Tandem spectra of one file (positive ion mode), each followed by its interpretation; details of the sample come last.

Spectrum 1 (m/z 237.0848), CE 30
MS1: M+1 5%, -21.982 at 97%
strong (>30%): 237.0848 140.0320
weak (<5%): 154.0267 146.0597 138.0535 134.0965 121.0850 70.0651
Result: Ion C9H14N2NaO4+, likely [M+Na]+ of C9H14N2O4; structure open. tR 7.4 min.
Candidates for C9H14N2O4 [M+Na]+, with the chance of each: 1-(2-acetamidoacetyl)pyrrolidine-2-carboxylic acid, CC(=O)NCC(=O)N1CCCC1C(=O)O (0.10); CC(NC=O)C(=O)N1CCCC1C(=O)O (in silico) (0.04); other (0.86)
Assigned peaks: 138.0535 = C5H9NNaO2+ (loss of C4H5NO2); 140.0320 = C4H7NNaO3+ (loss of C5H7NO); 237.0848 = C9H14N2NaO4+ precursor

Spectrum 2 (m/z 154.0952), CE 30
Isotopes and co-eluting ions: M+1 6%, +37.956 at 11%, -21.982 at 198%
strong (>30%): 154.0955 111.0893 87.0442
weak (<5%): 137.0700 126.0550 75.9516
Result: Ion C5H13N3NaO+, likely [M+Na]+ of C5H13N3O; structure open. tR 7.6 min.
Candidates for C5H13N3O [M+Na]+, with the chance of each: N-carbamoylputrescine, NCCCCNC(N)=O (0.13); 2-(dimethylamino)ethylurea, CN(C)CCNC(N)=O (0.07); other (0.80)
Assigned peaks: 111.0893 = C4H12N2Na+ (loss of HNCO); 154.0955 = C5H13N3NaO+ precursor

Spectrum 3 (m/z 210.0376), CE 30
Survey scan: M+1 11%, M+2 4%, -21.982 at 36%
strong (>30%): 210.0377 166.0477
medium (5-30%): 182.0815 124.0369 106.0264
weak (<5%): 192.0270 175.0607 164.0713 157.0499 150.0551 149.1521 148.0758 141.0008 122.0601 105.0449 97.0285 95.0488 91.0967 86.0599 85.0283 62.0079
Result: Ion C7H9NNaO5+, likely [M+Na]+ of C7H9NO5; structure open. tR 7.7 min.
Assigned peaks: 85.0283 = C4H5O2+; 86.0599 = C4H8NO+; 97.0285 = C5H5O2+; 106.0264 = C4H5NNaO+; 124.0369 = C4H7NNaO2+ (loss of C3H2O3); 157.0499 = C7H9O4+ (loss of NNaO); 166.0477 = C6H9NNaO3+ (loss of CO2); 210.0377 = C7H9NNaO5+ precursor

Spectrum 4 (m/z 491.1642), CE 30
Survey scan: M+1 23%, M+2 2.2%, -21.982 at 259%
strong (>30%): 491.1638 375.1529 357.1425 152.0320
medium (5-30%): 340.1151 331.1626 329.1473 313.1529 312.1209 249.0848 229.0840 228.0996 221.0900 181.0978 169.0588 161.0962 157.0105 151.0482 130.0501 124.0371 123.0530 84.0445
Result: Ion C21H28N2NaO10+, likely [M+Na]+ of C21H28N2O10; structure open. Class: Carboxylic acids and derivatives. tR 7.7 min.
Assigned peaks: 84.0445 = C4H6NO+; 123.0530 = C4H8N2NaO+; 124.0371 = C4H7NNaO2+; 130.0501 = C5H8NO3+; 151.0482 = C5H8N2NaO2+; 152.0320 = C5H7NNaO3+; 157.0105 = C4H6NaO5+; 161.0962 = C11H13O+; 169.0588 = C5H10N2NaO3+; 181.0978 = C9H13N2O2+; 221.0900 = C9H14N2NaO3+; 228.0996 = C12H15NNaO2+; 229.0840 = C12H14NaO3+; 249.0848 = C10H14N2NaO4+; 312.1209 = C16H19NNaO4+; 313.1529 = C16H22N2NaO3+; 329.1473 = C16H22N2NaO4+; 331.1626 = C16H24N2NaO4+; 340.1151 = C17H19NNaO5+; 357.1425 = C17H22N2NaO5+; 375.1529 = C17H24N2NaO6+; 491.1638 = C21H28N2NaO10+ precursor

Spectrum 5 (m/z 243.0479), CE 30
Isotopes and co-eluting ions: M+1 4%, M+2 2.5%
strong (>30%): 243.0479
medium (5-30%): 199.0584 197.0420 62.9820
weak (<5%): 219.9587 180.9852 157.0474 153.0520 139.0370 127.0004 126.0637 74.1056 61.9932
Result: Ion C8H12NaO7+, likely [M+Na]+ of C8H12O7; structure open. tR 7.6 min.
Assigned peaks: 127.0004 = C3H4NaO4+; 139.0370 = C5H8NaO3+; 153.0520 = C6H10NaO3+ (loss of C2H2O4); 157.0474 = C5H10NaO4+ (loss of C3H2O3); 197.0420 = C7H10NaO5+ (loss of CH2O2); 199.0584 = C7H12NaO5+ (loss of CO2); 243.0479 = C8H12NaO7+ precursor

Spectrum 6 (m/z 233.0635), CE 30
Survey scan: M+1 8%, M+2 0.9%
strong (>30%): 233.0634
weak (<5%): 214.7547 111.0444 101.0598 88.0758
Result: Ion C7H14NaO7+, likely [M+Na]+ of C7H14O7; structure open. This ion alone may not settle the call. tR 7.7 min.
Assigned peaks: 101.0598 = C5H9O2+; 111.0444 = C6H7O2+; 233.0634 = C7H14NaO7+ precursor

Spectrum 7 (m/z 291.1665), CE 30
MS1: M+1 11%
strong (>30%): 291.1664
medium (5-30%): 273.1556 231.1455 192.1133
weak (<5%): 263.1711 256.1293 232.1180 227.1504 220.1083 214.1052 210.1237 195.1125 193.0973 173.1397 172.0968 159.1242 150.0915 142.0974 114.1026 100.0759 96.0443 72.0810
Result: Ion C11H23N4O5+, likely [M+H]+ of C11H22N4O5; structure open. tR 7.4 min.
Assigned peaks: 72.0810 = C4H10N+; 96.0443 = C5H6NO+; 100.0759 = C5H10NO+; 114.1026 = C5H12N3+; 142.0974 = C6H12N3O+; 150.0915 = C9H12NO+; 159.1242 = C6H15N4O+; 172.0968 = C8H14NO3+; 173.1397 = C7H17N4O+; 192.1133 = C10H14N3O+ (loss of CH9NO4); 193.0973 = C10H13N2O2+ (loss of CH10N2O3); 195.1125 = C10H15N2O2+ (loss of CH8N2O3); 210.1237 = C10H16N3O2+ (loss of CH7NO3); 220.1083 = C11H14N3O2+ (loss of H9NO3); 227.1504 = C10H19N4O2+ (loss of CH2O2 + H2O); 231.1455 = C9H19N4O3+ (loss of C2H4O2); 232.1180 = C10H18NO5+ (loss of CH5N3); 256.1293 = C11H18N3O4+ (loss of H2O + NH3); 263.1711 = C10H23N4O4+ (loss of CO); 273.1556 = C11H21N4O4+ (loss of H2O); 291.1664 = C11H23N4O5+ precursor

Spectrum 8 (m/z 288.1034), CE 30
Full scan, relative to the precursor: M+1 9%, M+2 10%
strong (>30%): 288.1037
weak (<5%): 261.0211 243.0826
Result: Ion C11H23KNO3S+, likely [M+K]+ of C11H23NO3S; structure open. Class: Carboxylic acids and derivatives. This ion alone may not settle the call. tR 7.3 min.
Assigned peaks: 243.0826 = C10H20KO2S+ (loss of CH3NO); 288.1037 = C11H23KNO3S+ precursor

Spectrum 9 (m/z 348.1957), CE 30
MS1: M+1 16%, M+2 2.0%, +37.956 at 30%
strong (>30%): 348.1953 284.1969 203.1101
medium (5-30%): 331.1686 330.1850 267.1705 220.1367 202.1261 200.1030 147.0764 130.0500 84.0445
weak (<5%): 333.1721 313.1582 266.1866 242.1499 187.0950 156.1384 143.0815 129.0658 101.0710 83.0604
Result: Ion C15H30N3O4S+, likely [M+H]+ of C15H29N3O4S; structure open. tR 7.3 min.
Assigned peaks: 83.0604 = C4H7N2+; 84.0445 = C4H6NO+; 101.0710 = C4H9N2O+; 129.0658 = C5H9N2O2+; 130.0500 = C5H8NO3+; 143.0815 = C6H11N2O2+; 147.0764 = C5H11N2O3+; 156.1384 = C9H18NO+; 200.1030 = C8H14N3O3+; 202.1261 = C10H20NOS+; 203.1101 = C10H19O2S+; 220.1367 = C10H22NO2S+; 266.1866 = C14H24N3O2+ (loss of CH6O2S); 267.1705 = C14H23N2O3+ (loss of CH7NOS); 284.1969 = C14H26N3O3+ (loss of CH4OS); 330.1850 = C15H28N3O3S+ (loss of H2O); 331.1686 = C15H27N2O4S+ (loss of NH3); 348.1953 = C15H30N3O4S+ precursor

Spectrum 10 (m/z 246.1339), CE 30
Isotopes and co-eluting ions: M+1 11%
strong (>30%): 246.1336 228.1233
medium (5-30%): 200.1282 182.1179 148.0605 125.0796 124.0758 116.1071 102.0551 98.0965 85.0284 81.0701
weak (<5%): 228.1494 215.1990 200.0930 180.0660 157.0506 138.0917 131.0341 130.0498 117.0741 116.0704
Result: Ion C11H20NO5+, likely [M+H]+ of C11H19NO5; structure open. tR 7.5 min.
Assigned peaks: 81.0701 = C6H9+; 85.0284 = C4H5O2+; 98.0965 = C6H12N+; 102.0551 = C4H8NO2+; 116.1071 = C6H14NO+; 124.0758 = C7H10NO+; 131.0341 = C5H7O4+; 148.0605 = C5H10NO4+ (loss of C6H10O); 182.1179 = C10H16NO2+ (loss of CH2O2 + H2O); 200.1282 = C10H18NO3+ (loss of CH2O2); 228.1233 = C11H18NO4+ (loss of H2O); 246.1336 = C11H20NO5+ precursor

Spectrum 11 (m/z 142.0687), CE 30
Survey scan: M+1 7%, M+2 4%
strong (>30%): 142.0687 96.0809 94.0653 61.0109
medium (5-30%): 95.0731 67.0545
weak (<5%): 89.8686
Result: The ion is C7H12NS+. tR 7.5 min.
Assigned peaks: 61.0109 = C2H5S+ (loss of C5H7N); 67.0545 = C5H7+ (loss of C2H5NS); 94.0653 = C6H8N+ (loss of CH4S); 96.0809 = C6H10N+ (loss of CH2S); 142.0687 = C7H12NS+ precursor

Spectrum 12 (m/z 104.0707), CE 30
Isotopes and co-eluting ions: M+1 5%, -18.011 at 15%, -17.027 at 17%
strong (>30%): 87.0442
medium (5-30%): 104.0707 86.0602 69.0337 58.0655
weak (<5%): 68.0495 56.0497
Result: The ion is C4H10NO2+. tR 7.6 min.
Assigned peaks: 58.0655 = C3H8N+ (loss of CH2O2); 69.0337 = C4H5O+ (loss of H2O + NH3); 86.0602 = C4H8NO+ (loss of H2O); 87.0442 = C4H7O2+ (loss of NH3); 104.0707 = C4H10NO2+ precursor

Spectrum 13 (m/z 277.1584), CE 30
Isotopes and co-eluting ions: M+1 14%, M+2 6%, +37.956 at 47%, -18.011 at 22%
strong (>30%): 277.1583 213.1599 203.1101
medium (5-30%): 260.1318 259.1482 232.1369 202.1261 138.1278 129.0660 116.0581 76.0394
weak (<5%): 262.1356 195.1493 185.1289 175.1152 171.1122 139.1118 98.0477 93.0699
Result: Ion C12H25N2O3S+, likely [M+H]+ of C12H24N2O3S; structure open. tR 7.1 min.
Assigned peaks: 76.0394 = C2H6NO2+; 129.0660 = C5H9N2O2+; 138.1278 = C9H16N+; 195.1493 = C11H19N2O+ (loss of CH6O2S); 202.1261 = C10H20NOS+ (loss of C2H5NO2); 203.1101 = C10H19O2S+ (loss of C2H6N2O); 213.1599 = C11H21N2O2+ (loss of CH4OS); 232.1369 = C11H22NO2S+ (loss of CH3NO); 259.1482 = C12H23N2O2S+ (loss of H2O); 260.1318 = C12H22NO3S+ (loss of NH3); 277.1583 = C12H25N2O3S+ precursor

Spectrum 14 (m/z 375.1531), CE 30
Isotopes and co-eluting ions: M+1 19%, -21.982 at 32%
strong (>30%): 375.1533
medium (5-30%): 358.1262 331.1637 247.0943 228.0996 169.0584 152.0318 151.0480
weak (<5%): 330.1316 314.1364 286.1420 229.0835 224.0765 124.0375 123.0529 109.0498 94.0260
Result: Ion C17H24N2NaO6+, likely [M+Na]+ of C17H24N2O6; structure open. tR 7.6 min.
Assigned peaks: 94.0260 = C3H5NNaO+; 109.0498 = C3H9O4+; 123.0529 = C4H8N2NaO+; 124.0375 = C4H7NNaO2+; 151.0480 = C5H8N2NaO2+; 152.0318 = C5H7NNaO3+; 169.0584 = C5H10N2NaO3+; 228.0996 = C12H15NNaO2+; 229.0835 = C12H14NaO3+; 247.0943 = C12H16NaO4+; 286.1420 = C15H21NNaO3+ (loss of C2H3NO3); 314.1364 = C16H21NNaO4+ (loss of CH3NO2); 330.1316 = C16H21NNaO5+ (loss of CH3NO); 331.1637 = C16H24N2NaO4+ (loss of CO2); 358.1262 = C17H21NNaO6+ (loss of NH3); 375.1533 = C17H24N2NaO6+ precursor

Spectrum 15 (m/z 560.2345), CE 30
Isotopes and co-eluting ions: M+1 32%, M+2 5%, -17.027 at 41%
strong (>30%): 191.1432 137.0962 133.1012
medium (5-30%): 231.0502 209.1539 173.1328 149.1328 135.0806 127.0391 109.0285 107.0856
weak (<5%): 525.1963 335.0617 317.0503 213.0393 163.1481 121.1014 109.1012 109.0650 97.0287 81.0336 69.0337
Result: Ion C25H38NO13+, likely [M+NH4]+ of C25H34O13; structure open. tR 6.8 min.
Candidates for C25H34O13 [M+NH4]+, with the chance of each: CC1=CC(=O)CC(C)(C)C1C=CC(C)OC1OC(COC(=O)CC(=O)O)C(O)C(OC(=O)CC(=O)O)C1O (in silico) (0.11); other (0.89)
Assigned peaks: 69.0337 = C4H5O+; 107.0856 = C8H11+; 109.0285 = C6H5O2+; 109.0650 = C7H9O+; 121.1014 = C9H13+; 127.0391 = C6H7O3+; 133.1012 = C10H13+; 135.0806 = C9H11O+; 137.0962 = C9H13O+; 149.1328 = C11H17+; 173.1328 = C13H17+; 191.1432 = C13H19O+; 209.1539 = C13H21O2+; 213.0393 = C9H9O6+; 231.0502 = C9H11O7+

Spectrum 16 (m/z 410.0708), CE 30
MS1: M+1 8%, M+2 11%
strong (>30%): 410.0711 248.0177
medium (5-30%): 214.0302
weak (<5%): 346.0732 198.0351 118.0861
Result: Ion C13H25KNO7S2+, likely [M+K]+ of C13H25NO7S2; structure open. Class: Organooxygen compounds. This ion alone may not settle the call. tR 7.5 min.
Assigned peaks: 198.0351 = C7H13KNOS+; 214.0302 = C7H13KNO2S+; 248.0177 = C7H15KNO2S2+; 410.0711 = C13H25KNO7S2+ precursor

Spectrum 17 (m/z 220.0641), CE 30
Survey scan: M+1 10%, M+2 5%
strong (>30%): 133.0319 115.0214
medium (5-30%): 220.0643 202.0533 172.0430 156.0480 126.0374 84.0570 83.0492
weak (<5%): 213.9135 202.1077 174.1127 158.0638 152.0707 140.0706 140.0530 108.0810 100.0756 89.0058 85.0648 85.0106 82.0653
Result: The ion is C8H14NO4S+. tR 7.5 min.
Assigned peaks: 83.0492 = C5H7O+; 115.0214 = C5H7OS+; 126.0374 = C6H8NS+ (loss of C2H6O4); 133.0319 = C5H9O2S+ (loss of C3H5NO2); 156.0480 = C7H10NOS+ (loss of CH2O2 + H2O); 172.0430 = C7H10NO2S+ (loss of CH4O2); 202.0533 = C8H12NO3S+ (loss of H2O); 220.0643 = C8H14NO4S+ precursor

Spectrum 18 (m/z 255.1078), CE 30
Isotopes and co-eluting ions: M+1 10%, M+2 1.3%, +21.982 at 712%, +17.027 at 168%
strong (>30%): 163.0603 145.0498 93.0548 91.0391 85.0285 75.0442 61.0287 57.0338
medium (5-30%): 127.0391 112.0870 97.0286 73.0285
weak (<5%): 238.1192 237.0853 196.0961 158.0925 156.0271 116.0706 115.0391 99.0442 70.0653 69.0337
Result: Ion C9H19O8+, likely [M+H]+ of C9H18O8; structure open. Class: Glycerolipids. tR 7.7 min.
Candidates for C9H18O8 [M+H]+, with the chance of each: OCC(O)COC1OC(CO)C(O)C(O)C1O (0.45); 2-(alpha-galactosyl)glycerol, OCC(CO)OC1OC(CO)C(O)C(O)C1O (0.22); OCC(CO)OC1(O)COC(CO)C(O)C1O (0.05); other (0.28)
Assigned peaks: 57.0338 = C3H5O+; 61.0287 = C2H5O2+; 73.0285 = C3H5O2+; 75.0442 = C3H7O2+; 85.0285 = C4H5O2+; 91.0391 = C3H7O3+; 93.0548 = C3H9O3+; 97.0286 = C5H5O2+; 127.0391 = C6H7O3+; 145.0498 = C6H9O4+; 163.0603 = C6H11O5+ (loss of C3H8O3)

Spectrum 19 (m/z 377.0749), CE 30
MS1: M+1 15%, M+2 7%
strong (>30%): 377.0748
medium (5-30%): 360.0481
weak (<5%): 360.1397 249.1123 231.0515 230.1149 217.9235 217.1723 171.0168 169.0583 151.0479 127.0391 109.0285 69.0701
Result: Ion C15H18KN2O7+, likely [M+K]+ of C15H18N2O7; structure open. This ion alone may not settle the call. tR 6.7 min.
Assigned peaks: 69.0701 = C5H9+; 109.0285 = C6H5O2+; 127.0391 = C6H7O3+; 171.0168 = C4H8KN2O3+; 249.1123 = C14H17O4+; 360.0481 = C15H15KNO7+ (loss of NH3); 377.0748 = C15H18KN2O7+ precursor

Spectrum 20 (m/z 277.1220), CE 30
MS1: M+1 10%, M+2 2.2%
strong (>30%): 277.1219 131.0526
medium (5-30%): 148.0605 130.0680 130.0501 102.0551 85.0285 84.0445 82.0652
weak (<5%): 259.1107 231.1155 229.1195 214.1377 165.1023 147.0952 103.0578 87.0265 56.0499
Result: Ion C11H21N2O4S+, likely [M+H]+ of C11H20N2O4S; structure open. Class: Carboxylic acids and derivatives. tR 7.5 min.
Assigned peaks: 82.0652 = C5H8N+; 84.0445 = C4H6NO+; 85.0285 = C4H5O2+; 87.0265 = C4H7S+; 102.0551 = C4H8NO2+; 130.0501 = C5H8NO3+; 130.0680 = C6H12NS+; 131.0526 = C6H11OS+; 148.0605 = C5H10NO4+; 231.1155 = C10H19N2O2S+ (loss of CH2O2); 277.1219 = C11H21N2O4S+ precursor

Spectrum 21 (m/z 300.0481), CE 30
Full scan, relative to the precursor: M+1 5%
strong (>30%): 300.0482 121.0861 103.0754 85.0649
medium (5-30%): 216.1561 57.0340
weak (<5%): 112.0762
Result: Formula only (level 4): ion C8H15NO9P+; adduct uncertain. tR 7.3 min.
Assigned peaks: 57.0340 = C3H5O+; 85.0649 = C5H9O+; 103.0754 = C5H11O2+; 121.0861 = C5H13O3+; 300.0482 = C8H15NO9P+ precursor

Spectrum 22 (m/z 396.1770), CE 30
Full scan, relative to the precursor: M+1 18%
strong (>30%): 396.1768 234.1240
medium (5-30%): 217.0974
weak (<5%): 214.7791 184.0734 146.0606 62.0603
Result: Ion C18H26N3O7+, likely [M+H]+ of C18H25N3O7; structure open. tR 7.2 min.
Assigned peaks: 217.0974 = C12H13N2O2+; 234.1240 = C12H16N3O2+; 396.1768 = C18H26N3O7+ precursor

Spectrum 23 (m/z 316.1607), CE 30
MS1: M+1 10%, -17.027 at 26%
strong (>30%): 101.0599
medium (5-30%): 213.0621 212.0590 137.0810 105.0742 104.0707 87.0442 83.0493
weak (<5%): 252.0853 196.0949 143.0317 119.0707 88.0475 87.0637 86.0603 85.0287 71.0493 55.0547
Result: The ion is C11H26NO9+. tR 7.7 min.
Assigned peaks: 71.0493 = C4H7O+; 83.0493 = C5H7O+; 87.0442 = C4H7O2+; 101.0599 = C5H9O2+; 137.0810 = C5H13O4+

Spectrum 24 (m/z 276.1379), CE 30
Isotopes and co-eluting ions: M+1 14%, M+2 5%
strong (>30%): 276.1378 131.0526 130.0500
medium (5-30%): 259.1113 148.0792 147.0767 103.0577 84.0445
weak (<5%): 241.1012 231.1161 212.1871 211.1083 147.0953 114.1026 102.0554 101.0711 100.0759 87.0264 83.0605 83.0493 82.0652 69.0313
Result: Ion formula probably C11H22N3O3S+. tR 6.7 min.
Assigned peaks: 84.0445 = C4H6NO+; 101.0711 = C4H9N2O+; 103.0577 = C5H11S+; 130.0500 = C5H8NO3+; 131.0526 = C6H11OS+; 147.0767 = C5H11N2O3+; 147.0953 = C6H15N2S+; 148.0792 = C6H14NOS+; 259.1113 = C11H19N2O3S+ (loss of NH3); 276.1378 = C11H22N3O3S+ precursor

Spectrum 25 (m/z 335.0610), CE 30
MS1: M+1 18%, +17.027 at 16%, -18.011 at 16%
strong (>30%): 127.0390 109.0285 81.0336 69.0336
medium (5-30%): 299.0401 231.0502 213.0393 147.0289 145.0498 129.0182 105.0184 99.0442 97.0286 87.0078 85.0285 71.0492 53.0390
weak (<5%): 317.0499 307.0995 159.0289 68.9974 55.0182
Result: Ion formula probably C12H15O11+. tR 6.7 min.
Assigned peaks: 53.0390 = C4H5+; 69.0336 = C4H5O+; 71.0492 = C4H7O+; 81.0336 = C5H5O+; 85.0285 = C4H5O2+; 87.0078 = C3H3O3+; 97.0286 = C5H5O2+; 99.0442 = C5H7O2+; 105.0184 = C3H5O4+; 109.0285 = C6H5O2+; 127.0390 = C6H7O3+; 129.0182 = C5H5O4+; 145.0498 = C6H9O4+; 147.0289 = C5H7O5+; 159.0289 = C6H7O5+; 213.0393 = C9H9O6+; 231.0502 = C9H11O7+; 299.0401 = C12H11O9+ (loss of 2 H2O); 317.0499 = C12H13O10+ (loss of H2O)

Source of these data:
Source: Arabidopsis thaliana
Acquired on: Thermo Q Exactive HF hybrid Orbitrap
Material: plant tissue
Method: HILIC amide, positive mode
Data set: Arabidopsis Nit1 knockout metabolomics
